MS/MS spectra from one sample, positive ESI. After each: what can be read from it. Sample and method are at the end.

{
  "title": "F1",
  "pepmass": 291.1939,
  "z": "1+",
  "msms": [[103.053,8,"C8H7+ loss of C10H20O3"],[105.069,8,"C8H9+ loss of C10H18O3"],[118.038,5],[133.063,39],[139.889,5],[161.060,100,"C10H9O2+ loss of C8H18O"],[179.071,24,"C10H11O3+ loss of C8H16"],[243.249,5]]
}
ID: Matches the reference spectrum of Octinoxate. Formula C18H26O3, ion [M+H]+, structure CCCCC(CC)COC(=O)C=Cc1ccc(OC)cc1. Belongs to Cinnamic acids and derivatives. RT = 2005 s

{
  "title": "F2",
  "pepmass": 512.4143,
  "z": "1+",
  "msms": [[89.059,22,"C4H9O2+"],[133.088,28],[177.114,28],[221.135,25],[239.156,10],[327.202,100,"C14H31O8+ loss of C12H27N"],[495.389,23,"C26H55O8+ loss of NH3"],[510.744,6]]
}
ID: The ion is C26H58NO8+. Class: Organooxygen compounds. RT = 1931 s

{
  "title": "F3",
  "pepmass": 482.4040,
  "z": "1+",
  "msms": [[89.060,34],[133.078,6],[133.089,22],[177.108,9],[177.118,5],[283.177,100,"C12H27O7+ loss of C13H29N"],[465.394,14]]
}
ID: The ion is C25H56NO7+. Class: Organooxygen compounds. RT = 1995 s

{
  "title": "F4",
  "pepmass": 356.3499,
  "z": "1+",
  "msms": [[67.057,4],[73.048,7],[266.995,4],[267.989,9],[338.342,100,"C22H44NO+ loss of H2O"],[356.352,86,"precursor"]]
}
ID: The ion is C22H46NO2+. RT = 1924 s.
Possible structures for C22H45NO2 [M+H]+ (probability): 9% 22-aminodocosanoic acid, NCCCCCCCCCCCCCCCCCCCCCC(=O)O; 4% 6-(hexadecylamino)hexanoic acid, CCCCCCCCCCCCCCCCNCCCCCC(=O)O; 87% other

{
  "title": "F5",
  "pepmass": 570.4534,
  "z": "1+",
  "msms": [[89.060,16,"C4H9O2+"],[133.085,25,"C6H13O3+"],[177.112,21,"C8H17O4+"],[221.136,5],[327.194,5],[371.226,100,"C16H35O9+ loss of C13H29N"],[553.435,6,"C29H61O9+ loss of NH3"],[570.460,80,"precursor"]]
}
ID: C29H64NO9+; most likely C29H60O9 as [M+NH4]+. No structure assigned. RT = 1983 s.
Possible structures for C29H60O9 [M+NH4]+ (probability): 23% CCCCCCCCCCCC(C)OCCOCCOCCOCCOCCOCCOCCOCCO; 6% CCCCCCCCCCCCCOCCOCCOCCOCCOCCOCCOCCOCCO; 3% CCCCCCC(CCCCCC)OCCOCCOCCOCCOCCOCCOCCOCCO (in silico); 68% other

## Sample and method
Source given for the study: vinegar
Acquired on: Agilent 5977B,  TripleTOF5600
Sample metadata: material: commercial vinegar
Study: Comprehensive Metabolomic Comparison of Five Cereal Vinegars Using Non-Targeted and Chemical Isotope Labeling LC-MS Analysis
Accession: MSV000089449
